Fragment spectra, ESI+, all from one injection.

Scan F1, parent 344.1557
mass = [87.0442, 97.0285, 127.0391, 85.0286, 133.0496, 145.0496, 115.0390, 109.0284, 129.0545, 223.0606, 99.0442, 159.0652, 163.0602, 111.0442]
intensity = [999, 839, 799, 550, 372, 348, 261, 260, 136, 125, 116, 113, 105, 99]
label = ["C4H7O2+", "C5H5O2+", "C6H7O3+", "C4H5O2+", "C5H9O4+", "C6H9O4+", "C5H7O3+", "C6H5O2+", "C6H9O3+", "", "C5H7O2+", "C7H11O4+", "C6H11O5+", "C6H7O2+"]
Annotation: Ion C12H26NO10+, likely [M+NH4]+ of C12H22O10; structure open. (p = 1.00). RT = 0.9 min

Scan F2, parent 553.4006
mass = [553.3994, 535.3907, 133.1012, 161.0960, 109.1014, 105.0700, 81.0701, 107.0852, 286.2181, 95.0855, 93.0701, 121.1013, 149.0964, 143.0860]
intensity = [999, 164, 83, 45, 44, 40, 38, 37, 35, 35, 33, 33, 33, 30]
label = ["C34H53N2O4+ precursor", "C34H51N2O3+", "C10H13+", "C11H13O+", "C8H13+", "C8H9+", "C6H9+", "C8H11+", "", "C7H11+", "C7H9+", "C9H13+", "C10H13O+", "C11H11+"]
Annotation: Best ion formula, uncertain: C34H53N2O4+. (p = 0.57). RT = 9.3 min

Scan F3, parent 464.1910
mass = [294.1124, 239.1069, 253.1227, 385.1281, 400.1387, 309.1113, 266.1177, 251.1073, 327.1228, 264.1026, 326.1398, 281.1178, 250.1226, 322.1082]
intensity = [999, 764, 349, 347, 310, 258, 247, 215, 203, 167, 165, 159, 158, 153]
label = ["C18H16NO3+", "C16H15O2+", "C17H17O2+", "", "", "C19H17O4+", "", "C17H15O2+", "C19H19O5+", "", "C19H20NO4+", "C18H17O3+", "C17H16NO+", "C19H16NO4+"]
Annotation: Composition C21H31NNaO9+; not identified further. This ion alone may not settle the call. (p = 0.93). RT = 6.0 min

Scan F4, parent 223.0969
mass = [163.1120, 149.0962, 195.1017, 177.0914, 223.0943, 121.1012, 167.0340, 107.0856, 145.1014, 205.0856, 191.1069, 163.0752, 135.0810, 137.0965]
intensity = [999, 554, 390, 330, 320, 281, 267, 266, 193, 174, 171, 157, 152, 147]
label = ["", "C10H13O+", "C11H15O3+", "C11H13O2+", "C12H15O4+ precursor", "C9H13+", "C8H7O4+", "C8H11+", "C11H13+", "C12H13O3+", "", "C10H11O2+", "C9H11O+", "C9H13O+"]
Annotation: Composition C12H15O4+; not identified further. (p = 1.00). RT = 9.9 min

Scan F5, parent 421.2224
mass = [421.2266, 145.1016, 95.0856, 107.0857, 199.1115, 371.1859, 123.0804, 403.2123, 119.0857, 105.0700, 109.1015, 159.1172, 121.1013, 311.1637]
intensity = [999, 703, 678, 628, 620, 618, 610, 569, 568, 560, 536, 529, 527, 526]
label = ["C23H33O7+ precursor", "C11H13+", "C7H11+", "C8H11+", "C14H15O+", "C22H27O5+", "C8H11O+", "C23H31O6+", "C9H11+", "C8H9+", "C8H13+", "C12H15+", "C9H13+", "C20H23O3+"]
Annotation: Ion C23H33O7+, likely [M+H]+ of C23H32O7; structure open. (p = 0.83). RT = 9.1 min

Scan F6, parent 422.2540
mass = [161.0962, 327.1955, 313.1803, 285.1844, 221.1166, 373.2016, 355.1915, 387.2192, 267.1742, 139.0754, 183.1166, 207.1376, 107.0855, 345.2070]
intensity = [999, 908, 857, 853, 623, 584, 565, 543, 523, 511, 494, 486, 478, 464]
label = ["C11H13O+", "C21H27O3+", "C20H25O3+", "C19H25O2+", "C13H17O3+", "C22H29O5+", "C22H27O4+", "", "", "C8H11O2+", "C14H15+", "C13H19O2+", "C8H11+", "C21H29O4+"]
Annotation: Ion C23H36NO6+, likely [M+NH4]+ of C23H32O6; structure open. (p = 0.96). RT = 9.5 min

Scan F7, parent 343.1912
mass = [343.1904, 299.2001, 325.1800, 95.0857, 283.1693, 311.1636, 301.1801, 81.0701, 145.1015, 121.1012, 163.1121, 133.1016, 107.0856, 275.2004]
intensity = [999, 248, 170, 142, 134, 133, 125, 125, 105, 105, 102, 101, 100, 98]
label = ["C21H27O4+ precursor", "C20H27O2+", "C21H25O3+", "C7H11+", "C19H23O2+", "C20H23O3+", "C19H25O3+", "C6H9+", "C11H13+", "C9H13+", "C11H15O+", "C10H13+", "C8H11+", ""]
Annotation: Composition C21H27O4+; not identified further. (p = 0.99). RT = 9.6 min

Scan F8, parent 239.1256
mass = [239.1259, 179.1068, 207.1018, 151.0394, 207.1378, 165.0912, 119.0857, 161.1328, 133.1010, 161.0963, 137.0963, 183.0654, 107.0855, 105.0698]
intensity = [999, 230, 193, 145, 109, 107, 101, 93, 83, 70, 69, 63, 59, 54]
label = ["C11H20NaO4+ precursor", "C11H15O2+", "", "", "", "C10H13O2+", "C9H11+", "", "C10H13+", "C11H13O+", "C9H13O+", "", "C8H11+", "C8H9+"]
Annotation: Ion C11H20NaO4+, likely [M+Na]+ of C11H20O4; structure open. (p = 0.93). RT = 9.3 min

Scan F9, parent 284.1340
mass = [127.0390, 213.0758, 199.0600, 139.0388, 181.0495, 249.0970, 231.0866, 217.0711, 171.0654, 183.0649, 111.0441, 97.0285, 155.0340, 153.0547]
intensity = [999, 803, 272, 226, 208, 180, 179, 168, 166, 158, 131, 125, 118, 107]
label = ["C6H7O3+", "C10H13O5+", "C9H11O5+", "C7H7O3+", "C9H9O4+", "C10H17O7+", "C10H15O6+", "C9H13O6+", "C8H11O4+", "C9H11O4+", "C6H7O2+", "C5H5O2+", "C7H7O4+", "C8H9O3+"]
Annotation: Ion C10H22NO8+, likely [M+NH4]+ of C10H18O8; structure open. (p = 0.99). RT = 0.9 min

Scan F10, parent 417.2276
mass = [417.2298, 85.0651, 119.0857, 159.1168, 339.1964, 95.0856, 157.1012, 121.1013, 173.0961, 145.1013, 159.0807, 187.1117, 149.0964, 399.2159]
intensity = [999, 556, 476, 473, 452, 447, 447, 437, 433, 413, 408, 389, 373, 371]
label = ["C24H33O6+ precursor", "C5H9O+", "C9H11+", "C12H15+", "C22H27O3+", "C7H11+", "C12H13+", "C9H13+", "C12H13O+", "C11H13+", "C11H11O+", "C13H15O+", "C10H13O+", "C24H31O5+"]
Annotation: Composition C24H33O6+; not identified further. (p = 1.00). RT = 9.0 min

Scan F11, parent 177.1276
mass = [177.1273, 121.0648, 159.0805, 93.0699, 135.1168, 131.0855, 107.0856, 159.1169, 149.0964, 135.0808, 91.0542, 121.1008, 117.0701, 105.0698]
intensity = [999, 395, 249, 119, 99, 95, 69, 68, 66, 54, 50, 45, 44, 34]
label = ["C12H17O+ precursor", "C8H9O+", "", "C7H9+", "C10H15+", "C10H11+", "C8H11+", "C12H15+", "C10H13O+", "C9H11O+", "C7H7+", "C9H13+", "C9H9+", "C8H9+"]
Annotation: Composition C12H17O+; not identified further. (p = 1.00). RT = 8.1 min

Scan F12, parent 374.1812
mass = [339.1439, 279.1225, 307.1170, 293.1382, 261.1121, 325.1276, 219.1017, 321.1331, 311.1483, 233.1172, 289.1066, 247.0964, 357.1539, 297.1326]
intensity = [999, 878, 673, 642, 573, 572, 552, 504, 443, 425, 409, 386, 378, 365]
label = ["C17H23O7+", "C15H19O5+", "C16H19O6+", "C16H21O5+", "C15H17O4+", "C16H21O7+", "", "C17H21O6+", "C16H23O6+", "C14H17O3+", "C16H17O5+", "C14H15O4+", "C17H25O8+", "C15H21O6+"]
Annotation: Ion C17H28NO8+, likely [M+NH4]+ of C17H24O8; structure open. (p = 0.98). RT = 5.9 min

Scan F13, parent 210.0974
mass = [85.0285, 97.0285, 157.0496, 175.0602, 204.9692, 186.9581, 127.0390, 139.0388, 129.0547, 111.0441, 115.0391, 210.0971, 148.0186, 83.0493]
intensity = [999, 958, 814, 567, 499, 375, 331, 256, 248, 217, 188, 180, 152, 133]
label = ["C4H5O2+", "C5H5O2+", "C7H9O4+", "C7H11O5+", "", "", "C6H7O3+", "C7H7O3+", "C6H9O3+", "C6H7O2+", "C5H7O3+", "C7H16NO6+ precursor", "", "C5H7O+"]
Annotation: Ion C7H16NO6+, likely [M+NH4]+ of C7H12O6; structure open. (p = 0.96). RT = 0.8 min

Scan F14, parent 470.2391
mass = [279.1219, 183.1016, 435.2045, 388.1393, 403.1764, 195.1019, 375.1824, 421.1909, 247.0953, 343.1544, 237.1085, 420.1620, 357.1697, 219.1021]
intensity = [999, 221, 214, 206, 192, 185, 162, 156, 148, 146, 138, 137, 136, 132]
label = ["C15H19O5+", "C10H15O3+", "", "", "C22H27O7+", "C11H15O3+", "", "", "C14H15O4+", "C20H23O5+", "", "", "C21H25O5+", "C13H15O3+"]
Annotation: Ion C23H36NO9+, likely [M+NH4]+ of C23H32O9; structure open. (p = 0.95). RT = 7.8 min

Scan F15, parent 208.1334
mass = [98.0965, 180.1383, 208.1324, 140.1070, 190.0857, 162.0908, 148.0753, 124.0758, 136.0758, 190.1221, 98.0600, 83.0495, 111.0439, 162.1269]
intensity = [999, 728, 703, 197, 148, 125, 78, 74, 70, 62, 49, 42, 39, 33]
label = ["C6H12N+", "C11H18NO+", "C12H18NO2+ precursor", "C8H14NO+", "", "C10H12NO+", "C9H10NO+", "C7H10NO+", "C8H10NO+", "C12H16NO+", "C5H8NO+", "C5H7O+", "", ""]
Annotation: Composition C12H18NO2+; not identified further. (p = 0.99). RT = 4.4 min

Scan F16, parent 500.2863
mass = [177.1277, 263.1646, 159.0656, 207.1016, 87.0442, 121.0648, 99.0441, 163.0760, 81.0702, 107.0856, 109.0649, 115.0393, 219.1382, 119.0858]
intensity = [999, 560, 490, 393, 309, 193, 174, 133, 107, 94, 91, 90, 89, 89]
label = ["C12H17O+", "C16H23O3+", "C7H11O4+", "C12H15O3+", "C4H7O2+", "C8H9O+", "C5H7O2+", "C10H11O2+", "C6H9+", "C8H11+", "C7H9O+", "C5H7O3+", "C14H19O2+", "C9H11+"]
Annotation: Ion C25H42NO9+, likely [M+NH4]+ of C25H38O9; structure open. (p = 0.93). RT = 9.9 min

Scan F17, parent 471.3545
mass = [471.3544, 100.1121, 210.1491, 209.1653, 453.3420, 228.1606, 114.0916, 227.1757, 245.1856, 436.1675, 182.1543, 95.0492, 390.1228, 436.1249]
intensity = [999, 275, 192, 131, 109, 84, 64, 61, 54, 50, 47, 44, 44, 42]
label = ["C24H47N4O5+ precursor", "C6H14N+", "C12H20NO2+", "C12H21N2O+", "C24H45N4O4+", "C12H22NO3+", "C6H12NO+", "C12H23N2O2+", "C12H25N2O3+", "", "C11H20NO+", "C6H7O+", "", ""]
Annotation: Ion C24H47N4O5+, likely [M+H]+ of C24H46N4O5; structure open. Class: Fatty Acyls. (p = 0.93). RT = 4.0 min

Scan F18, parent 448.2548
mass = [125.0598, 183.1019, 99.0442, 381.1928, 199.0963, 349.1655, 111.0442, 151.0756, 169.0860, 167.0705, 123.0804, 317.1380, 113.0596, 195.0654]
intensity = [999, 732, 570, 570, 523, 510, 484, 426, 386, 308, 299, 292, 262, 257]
label = ["C7H9O2+", "C10H15O3+", "C5H7O2+", "", "C10H15O4+", "C19H25O6+", "C6H7O2+", "C9H11O2+", "C9H13O3+", "C9H11O3+", "C8H11O+", "C18H21O5+", "C6H9O2+", "C10H11O4+"]
Annotation: Ion C21H38NO9+, likely [M+NH4]+ of C21H34O9; structure open. (p = 0.98). RT = 7.4 min

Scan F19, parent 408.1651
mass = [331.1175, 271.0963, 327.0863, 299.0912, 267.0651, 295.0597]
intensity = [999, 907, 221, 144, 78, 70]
label = ["C18H19O6+", "C16H15O4+", "C18H15O6+", "C17H15O5+", "", "C17H11O5+"]
Annotation: Ion C20H26NO8+, likely [M+NH4]+ of C20H22O8; structure open. (p = 0.96). RT = 7.8 min

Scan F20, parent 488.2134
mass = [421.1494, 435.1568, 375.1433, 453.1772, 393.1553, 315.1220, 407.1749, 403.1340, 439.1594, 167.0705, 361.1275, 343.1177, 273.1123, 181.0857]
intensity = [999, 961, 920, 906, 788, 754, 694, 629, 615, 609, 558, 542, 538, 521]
label = ["C21H25O9+", "", "C20H23O7+", "C22H29O10+", "C20H25O8+", "", "", "", "C21H27O10+", "C9H11O3+", "C19H21O7+", "C19H19O6+", "", "C10H13O3+"]
Annotation: Composition C22H34NO11+; not identified further. (p = 0.98). RT = 5.9 min

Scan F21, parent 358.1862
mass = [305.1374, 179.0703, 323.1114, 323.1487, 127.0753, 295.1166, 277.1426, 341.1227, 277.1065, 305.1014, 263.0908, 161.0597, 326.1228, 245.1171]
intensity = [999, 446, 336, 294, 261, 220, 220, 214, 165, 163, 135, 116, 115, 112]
label = ["C17H21O5+", "C10H11O3+", "", "C17H23O6+", "C7H11O2+", "C15H19O6+", "C16H21O4+", "", "C15H17O5+", "", "C14H15O5+", "C10H9O2+", "", "C15H17O3+"]
Annotation: Ion C17H28NO7+, likely [M+NH4]+ of C17H24O7; structure open. (p = 0.90). RT = 4.7 min

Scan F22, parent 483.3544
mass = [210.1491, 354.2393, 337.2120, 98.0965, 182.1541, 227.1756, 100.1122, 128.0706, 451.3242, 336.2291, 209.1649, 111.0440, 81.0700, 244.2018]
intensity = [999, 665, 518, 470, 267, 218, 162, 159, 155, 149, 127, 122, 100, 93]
label = ["C12H20NO2+", "C18H32N3O4+", "C18H29N2O4+", "C6H12N+", "C11H20NO+", "C12H23N2O2+", "C6H14N+", "C6H10NO2+", "", "C18H30N3O3+", "C12H21N2O+", "C6H7O2+", "C6H9+", "C12H26N3O2+"]
Annotation: Ion C25H47N4O5+, likely [M+H]+ of C25H46N4O5; structure open. (p = 0.87). RT = 5.4 min

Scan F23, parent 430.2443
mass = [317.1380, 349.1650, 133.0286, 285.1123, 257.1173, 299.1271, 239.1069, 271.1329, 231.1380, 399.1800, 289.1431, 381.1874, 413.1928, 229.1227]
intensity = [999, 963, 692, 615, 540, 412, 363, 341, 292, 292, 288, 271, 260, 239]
label = ["C18H21O5+", "C19H25O6+", "C8H5O2+", "", "", "C18H19O4+", "", "", "C15H19O2+", "", "", "", "", "C15H17O2+"]
Annotation: Ion C21H36NO8+, likely [M+NH4]+ of C21H32O8; structure open. (p = 0.98). RT = 9.5 min

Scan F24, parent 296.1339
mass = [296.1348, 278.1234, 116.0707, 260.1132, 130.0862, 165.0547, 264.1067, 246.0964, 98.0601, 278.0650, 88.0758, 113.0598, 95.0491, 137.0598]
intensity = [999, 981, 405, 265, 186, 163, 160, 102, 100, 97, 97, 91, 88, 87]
label = ["C11H22NO8+ precursor", "C11H20NO7+", "C5H10NO2+", "C11H18NO6+", "C6H12NO2+", "C9H9O3+", "C10H18NO7+", "C10H16NO6+", "C5H8NO+", "", "C4H10NO+", "C6H9O2+", "C6H7O+", "C8H9O2+"]
Annotation: Ion C11H22NO8+, likely [M+H]+ of C11H21NO8; structure open. (p = 0.95). RT = 0.7 min

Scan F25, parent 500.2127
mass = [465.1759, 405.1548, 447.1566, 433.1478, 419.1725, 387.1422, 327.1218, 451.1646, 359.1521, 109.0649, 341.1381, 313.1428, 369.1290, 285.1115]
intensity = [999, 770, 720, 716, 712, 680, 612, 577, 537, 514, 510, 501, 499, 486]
label = ["C23H29O10+", "C21H25O8+", "", "C22H25O9+", "", "C21H23O7+", "", "", "", "C7H9O+", "C20H21O5+", "", "", ""]
Annotation: Composition C23H34NO11+; not identified further. (p = 1.00). RT = 5.8 min

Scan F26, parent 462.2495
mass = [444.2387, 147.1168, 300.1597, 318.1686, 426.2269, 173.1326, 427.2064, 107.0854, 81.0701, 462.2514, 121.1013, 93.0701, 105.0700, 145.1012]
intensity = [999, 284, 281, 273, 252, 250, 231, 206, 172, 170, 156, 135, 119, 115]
label = ["C25H34NO6+", "C11H15+", "C18H22NO3+", "C18H24NO4+", "C25H32NO5+", "C13H17+", "", "C8H11+", "C6H9+", "C25H36NO7+ precursor", "C9H13+", "C7H9+", "C8H9+", "C11H13+"]
Annotation: Ion C25H36NO7+, likely [M+H]+ of C25H35NO7; structure open. (p = 0.70). RT = 8.9 min

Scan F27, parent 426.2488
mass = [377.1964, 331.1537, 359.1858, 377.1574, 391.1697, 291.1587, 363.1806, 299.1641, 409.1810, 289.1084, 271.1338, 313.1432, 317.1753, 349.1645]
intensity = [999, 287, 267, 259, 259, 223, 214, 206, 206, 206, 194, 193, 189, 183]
label = ["C21H29O6+", "C19H23O5+", "C21H27O5+", "", "", "C17H23O4+", "C20H27O6+", "C19H23O3+", "", "", "", "C19H21O4+", "C19H25O4+", "C19H25O6+"]
Annotation: Ion C22H36NO7+, likely [M+NH4]+ of C22H32O7; structure open. (p = 0.97). RT = 8.5 min

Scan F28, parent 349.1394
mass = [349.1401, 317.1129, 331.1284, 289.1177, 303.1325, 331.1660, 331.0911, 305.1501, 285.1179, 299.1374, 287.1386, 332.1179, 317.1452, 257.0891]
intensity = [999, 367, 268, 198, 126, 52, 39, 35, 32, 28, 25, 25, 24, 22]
label = ["C17H21N2O6+ precursor", "C16H17N2O5+", "C17H19N2O5+", "C15H17N2O4+", "C16H19N2O4+", "", "", "C16H21N2O4+", "", "", "C16H19N2O3+", "", "", ""]
Annotation: Ion C17H21N2O6+, likely [M+H]+ of C17H20N2O6; structure open. (p = 0.86). RT = 2.5 min

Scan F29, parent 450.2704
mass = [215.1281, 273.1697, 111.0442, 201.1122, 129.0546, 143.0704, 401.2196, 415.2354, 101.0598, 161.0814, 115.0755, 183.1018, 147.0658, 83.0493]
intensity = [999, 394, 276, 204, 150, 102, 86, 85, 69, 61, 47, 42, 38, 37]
label = ["C11H19O4+", "C14H25O5+", "C6H7O2+", "C10H17O4+", "C6H9O3+", "C7H11O3+", "", "", "C5H9O2+", "C7H13O4+", "C6H11O2+", "C10H15O3+", "", ""]
Annotation: Ion C21H40NO9+, likely [M+NH4]+ of C21H36O9; structure open. (p = 0.99). RT = 9.2 min

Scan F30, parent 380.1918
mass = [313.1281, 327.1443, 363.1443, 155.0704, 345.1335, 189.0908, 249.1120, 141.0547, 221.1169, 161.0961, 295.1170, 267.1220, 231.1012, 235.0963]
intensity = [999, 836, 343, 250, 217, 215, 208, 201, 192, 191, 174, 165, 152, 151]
label = ["C15H21O7+", "C16H23O7+", "", "C8H11O3+", "", "C12H13O2+", "C14H17O4+", "C7H9O3+", "C13H17O3+", "C11H13O+", "C15H19O6+", "C14H19O5+", "C14H15O3+", "C13H15O4+"]
Annotation: Ion C16H30NO9+, likely [M+NH4]+ of C16H26O9; structure open. (p = 0.97). RT = 5.1 min

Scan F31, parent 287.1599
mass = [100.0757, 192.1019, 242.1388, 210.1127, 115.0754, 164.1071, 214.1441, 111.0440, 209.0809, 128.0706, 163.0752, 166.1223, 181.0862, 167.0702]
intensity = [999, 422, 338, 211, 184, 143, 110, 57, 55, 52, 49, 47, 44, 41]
label = ["C5H10NO+", "C11H14NO2+", "C12H20NO4+", "C11H16NO3+", "C6H11O2+", "C10H14NO+", "C11H20NO3+", "C6H7O2+", "C11H13O4+", "C6H10NO2+", "C10H11O2+", "C10H16NO+", "C10H13O3+", "C9H11O3+"]
Annotation: Best ion formula, uncertain: C13H23N2O5+. (p = 0.80). RT = 4.3 min

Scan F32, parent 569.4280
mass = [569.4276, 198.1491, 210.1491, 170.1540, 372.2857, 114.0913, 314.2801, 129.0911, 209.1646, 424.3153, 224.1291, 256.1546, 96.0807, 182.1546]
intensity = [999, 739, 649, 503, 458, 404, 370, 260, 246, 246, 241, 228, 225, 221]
label = ["C30H57N4O6+ precursor", "C11H20NO2+", "C12H20NO2+", "C10H20NO+", "C19H38N3O4+", "C6H12NO+", "C17H36N3O2+", "C7H13O2+", "C12H21N2O+", "C23H42N3O4+", "C12H18NO3+", "C13H22NO4+", "C6H10N+", "C11H20NO+"]
Annotation: Ion C30H57N4O6+, likely [M+H]+ of C30H56N4O6; structure open. Class: Fatty Acyls. (p = 0.99). RT = 7.4 min

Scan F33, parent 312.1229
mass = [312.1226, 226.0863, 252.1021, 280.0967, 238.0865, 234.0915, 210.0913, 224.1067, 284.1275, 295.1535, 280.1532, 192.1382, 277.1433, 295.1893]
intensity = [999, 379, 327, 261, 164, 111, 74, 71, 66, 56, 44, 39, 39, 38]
label = ["C18H18NO4+ precursor", "C14H12NO2+", "C16H14NO2+", "C17H14NO3+", "C15H12NO2+", "C16H12NO+", "C14H12NO+", "C15H14NO+", "C17H18NO3+", "", "", "", "", ""]
Annotation: Best ion formula, uncertain: C18H18NO4+. (p = 0.89). RT = 8.2 min

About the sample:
Source given for the study: environmental samples
Acquired on: Q Exactive
Sample metadata: material: dissolved organic matter from seawater (PPL extract); extract: solid phase extraction (PPL), methanol; method: C18 reverse phase, Q Exactive, positive ESI
Project: Lab ETNP 2017 and 2018
Accession: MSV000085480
